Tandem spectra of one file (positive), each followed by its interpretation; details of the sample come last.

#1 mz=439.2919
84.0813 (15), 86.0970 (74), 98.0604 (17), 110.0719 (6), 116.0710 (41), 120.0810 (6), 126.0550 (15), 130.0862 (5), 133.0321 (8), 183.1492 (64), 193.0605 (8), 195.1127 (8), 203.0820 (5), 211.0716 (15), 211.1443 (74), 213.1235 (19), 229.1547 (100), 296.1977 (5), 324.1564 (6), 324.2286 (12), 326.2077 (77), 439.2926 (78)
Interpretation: Ion C22H39N4O5+, likely [M+H]+ of C22H38N4O5; structure open. Class: Polypeptides. Estimated probability 0.97. Eluted at 0.4 min.
Possible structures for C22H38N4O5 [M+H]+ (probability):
CC(C)CC(N)C(=O)N1CCCC1C(=O)N1CCCC1C(=O)NC(CC(C)C)C(=O)O: 0.12
CCC(C)C(NC(=O)C1CCCN1C(=O)C1CCCN1C(=O)C(N)CC(C)C)C(=O)O (in silico): 0.07
CCC(C)C(N)C(=O)N1CCCC1C(=O)N1CCCC1C(=O)NC(C(=O)O)C(C)CC (in silico): 0.04
none of these: 0.77

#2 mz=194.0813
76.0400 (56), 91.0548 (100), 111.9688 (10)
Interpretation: C10H11NO3, seen as [M+H]+; assigned to Phenylacetylglycine, O=C(O)CNC(=O)Cc1ccccc1. Class: Carboxylic acids and derivatives. Estimated probability 0.90. Eluted at 0.5 min.
Possible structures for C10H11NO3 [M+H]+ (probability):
Phenylacetylglycine, O=C(O)CNC(=O)Cc1ccccc1: 0.90
none of these: 0.10

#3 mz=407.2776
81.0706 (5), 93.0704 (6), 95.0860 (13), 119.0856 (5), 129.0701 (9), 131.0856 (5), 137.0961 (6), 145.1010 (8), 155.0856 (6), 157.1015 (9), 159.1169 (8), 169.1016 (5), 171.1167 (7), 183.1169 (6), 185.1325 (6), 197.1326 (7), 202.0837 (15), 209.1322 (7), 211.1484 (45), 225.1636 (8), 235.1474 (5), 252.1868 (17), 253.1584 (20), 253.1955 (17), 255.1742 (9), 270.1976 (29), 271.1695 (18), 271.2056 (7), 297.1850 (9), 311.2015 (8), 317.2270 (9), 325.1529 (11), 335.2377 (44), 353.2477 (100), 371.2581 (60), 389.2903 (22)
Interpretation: Composition C24H39O5+; not identified further. Class: Steroids and steroid derivatives. Estimated probability 1.00. Eluted at 4.0 min.

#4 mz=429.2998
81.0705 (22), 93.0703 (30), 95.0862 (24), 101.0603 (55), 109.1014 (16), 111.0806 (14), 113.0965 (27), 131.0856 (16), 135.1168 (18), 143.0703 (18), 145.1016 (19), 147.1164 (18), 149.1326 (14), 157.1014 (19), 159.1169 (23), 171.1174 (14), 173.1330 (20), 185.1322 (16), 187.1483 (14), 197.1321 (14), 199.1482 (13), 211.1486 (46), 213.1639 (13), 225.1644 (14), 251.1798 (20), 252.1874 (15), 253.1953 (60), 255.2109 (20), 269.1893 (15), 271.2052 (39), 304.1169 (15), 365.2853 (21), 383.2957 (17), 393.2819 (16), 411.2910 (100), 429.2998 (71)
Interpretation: Composition C27H41O4+; not identified further. Class: Steroids and steroid derivatives. Estimated probability 0.98. Eluted at 4.2 min.

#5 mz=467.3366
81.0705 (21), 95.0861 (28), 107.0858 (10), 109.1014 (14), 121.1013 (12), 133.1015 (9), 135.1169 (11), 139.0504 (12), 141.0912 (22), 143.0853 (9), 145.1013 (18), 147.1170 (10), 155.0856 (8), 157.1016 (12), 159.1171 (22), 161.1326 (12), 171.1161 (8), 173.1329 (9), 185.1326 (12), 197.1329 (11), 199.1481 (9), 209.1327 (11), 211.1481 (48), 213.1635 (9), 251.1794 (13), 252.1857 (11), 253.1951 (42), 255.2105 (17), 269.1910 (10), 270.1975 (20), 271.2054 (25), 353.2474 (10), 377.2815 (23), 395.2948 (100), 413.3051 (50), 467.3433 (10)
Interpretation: Ion C27H47O6+, likely [M+H]+ of C27H46O6; structure open. Class: Steroids and steroid derivatives. Estimated probability 0.93. Eluted at 4.5 min.
Possible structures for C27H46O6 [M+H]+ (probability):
CC(CCCC(C)C1C(O)CC2C3C(O)CC4CC(O)CCC4(C)C3CC(O)C21C)C(=O)O: 0.12
CC(CCC(O)C(C)C1C(O)CC2C3C(O)CC4CC(O)CCC4(C)C3CCC21C)C(=O)O: 0.07
CC(CCC(O)C(C)C1CCC2C3C(O)CC4CC(O)CCC4(C)C3CC(O)C12C)C(=O)O: 0.04
none of these: 0.77

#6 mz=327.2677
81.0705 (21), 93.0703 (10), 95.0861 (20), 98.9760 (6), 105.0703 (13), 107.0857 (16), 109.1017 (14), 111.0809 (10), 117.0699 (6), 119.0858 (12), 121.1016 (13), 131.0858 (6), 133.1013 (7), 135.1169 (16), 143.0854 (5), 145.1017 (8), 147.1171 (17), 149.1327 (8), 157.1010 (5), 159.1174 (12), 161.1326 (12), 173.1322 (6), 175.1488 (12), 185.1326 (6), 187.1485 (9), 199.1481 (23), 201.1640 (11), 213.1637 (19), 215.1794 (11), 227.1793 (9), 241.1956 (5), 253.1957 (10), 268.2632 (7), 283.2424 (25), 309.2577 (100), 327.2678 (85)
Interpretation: Composition C23H35O+; not identified further. Class: Steroids and steroid derivatives. Estimated probability 0.99. Eluted at 5.1 min.
Possible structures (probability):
C#CC(C)C1CCC2C3CC=C4CC(O)CCC4(C)C3CCC12C as [M+H]+: 0.11
C=C1C=CCC23CCC4C(CCC5CC(O)CCC54C)C2CCC13 as [M+H]+: 0.04
CC12CCC(O)CC1=CCC1C2CCC2(C)C(CCCC=O)CCC12 as [M+H-H2O]+: 0.03
none of these: 0.82

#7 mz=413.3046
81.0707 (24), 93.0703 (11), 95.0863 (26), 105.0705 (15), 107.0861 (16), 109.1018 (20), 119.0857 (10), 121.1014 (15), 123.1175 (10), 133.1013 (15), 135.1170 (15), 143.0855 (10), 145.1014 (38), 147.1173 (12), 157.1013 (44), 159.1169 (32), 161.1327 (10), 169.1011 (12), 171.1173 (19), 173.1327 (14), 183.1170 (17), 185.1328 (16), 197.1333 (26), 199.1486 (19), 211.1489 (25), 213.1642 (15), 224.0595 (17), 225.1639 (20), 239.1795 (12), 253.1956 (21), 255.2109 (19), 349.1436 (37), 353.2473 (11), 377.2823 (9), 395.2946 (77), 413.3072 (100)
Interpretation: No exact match. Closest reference: 9-acetyl-17-hydroxy-10,14-dimethyl-20-oxahexacyclo[11.9.0.0<2,10>.0<4,9>.0<14, 19>.0<19,21>]docosane, CC(=O)C12CCCCC1CC1C3CC4OC45CC(O)CCC5(C)C3CCC12C ([M+H]+ 387.2894), shifted by +26.0157 (+C2H2). Ion C27H41O3+, neutral C27H40O3. Treat the relationship as a lead only. Eluted at 5.3 min.

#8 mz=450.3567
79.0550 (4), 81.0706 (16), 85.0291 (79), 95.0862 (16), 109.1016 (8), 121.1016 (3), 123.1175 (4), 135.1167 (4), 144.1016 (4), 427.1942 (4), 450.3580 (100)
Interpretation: Composition C27H48NO4+; not identified further. Class: Fatty Acyls. Estimated probability 1.00. Eluted at 5.7 min.

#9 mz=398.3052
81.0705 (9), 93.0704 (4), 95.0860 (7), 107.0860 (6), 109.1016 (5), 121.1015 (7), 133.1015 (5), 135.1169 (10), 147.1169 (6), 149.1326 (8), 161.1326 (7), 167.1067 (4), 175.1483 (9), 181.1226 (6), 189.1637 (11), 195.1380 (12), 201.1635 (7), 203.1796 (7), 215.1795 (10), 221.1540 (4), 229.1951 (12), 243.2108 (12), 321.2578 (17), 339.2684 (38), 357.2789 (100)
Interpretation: Tentative composition C26H40NO2+. Estimated probability 0.65. Eluted at 5.8 min.

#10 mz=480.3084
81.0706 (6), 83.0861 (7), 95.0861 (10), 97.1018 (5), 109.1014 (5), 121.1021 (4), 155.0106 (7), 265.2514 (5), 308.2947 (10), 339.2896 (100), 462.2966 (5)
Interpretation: lysophosphatidylethanolamine; LPE 18:1; C23H46NO7P; [M+H]+. Double-bond position and branching are not determined. Eluted at 6.0 min.

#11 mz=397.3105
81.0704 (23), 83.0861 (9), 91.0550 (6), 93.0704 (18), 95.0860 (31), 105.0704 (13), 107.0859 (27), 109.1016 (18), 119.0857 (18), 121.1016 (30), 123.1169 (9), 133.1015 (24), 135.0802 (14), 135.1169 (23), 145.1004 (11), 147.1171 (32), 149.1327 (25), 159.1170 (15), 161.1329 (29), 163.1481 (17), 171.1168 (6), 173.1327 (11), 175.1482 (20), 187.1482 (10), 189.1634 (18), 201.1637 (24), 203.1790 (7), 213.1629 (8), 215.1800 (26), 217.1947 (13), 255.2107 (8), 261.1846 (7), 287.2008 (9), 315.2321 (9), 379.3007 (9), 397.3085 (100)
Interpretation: Level 3: related to the [M+H-H2O]+ ion of Maslinic acid, CC1(C)CCC2(C(=O)O)CCC3(C)C(=CCC4C5(C)CC(O)C(O)C(C)(C)C5CCC43C)C2C1, with -C3H6O (-58.0419 Da). That gives C27H41O2+. The link is tentative. Eluted at 6.3 min.

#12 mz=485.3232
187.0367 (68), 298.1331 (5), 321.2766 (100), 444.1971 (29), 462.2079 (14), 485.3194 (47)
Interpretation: Composition C28H46NaO5+; not identified further. This ion alone may not settle the call. Estimated probability 0.96. Eluted at 6.8 min.

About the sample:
Organism: Mus musculus
Instrument: Q Exactive
Diet phase: returned to normal diet
Method: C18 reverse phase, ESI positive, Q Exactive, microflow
Time: day 82
Extract: methanol-water (4:1)
Health: healthy
Treatment: normal diet (control)
Material: feces
Dataset: 09182020 Mouse diet study microflow
MassIVE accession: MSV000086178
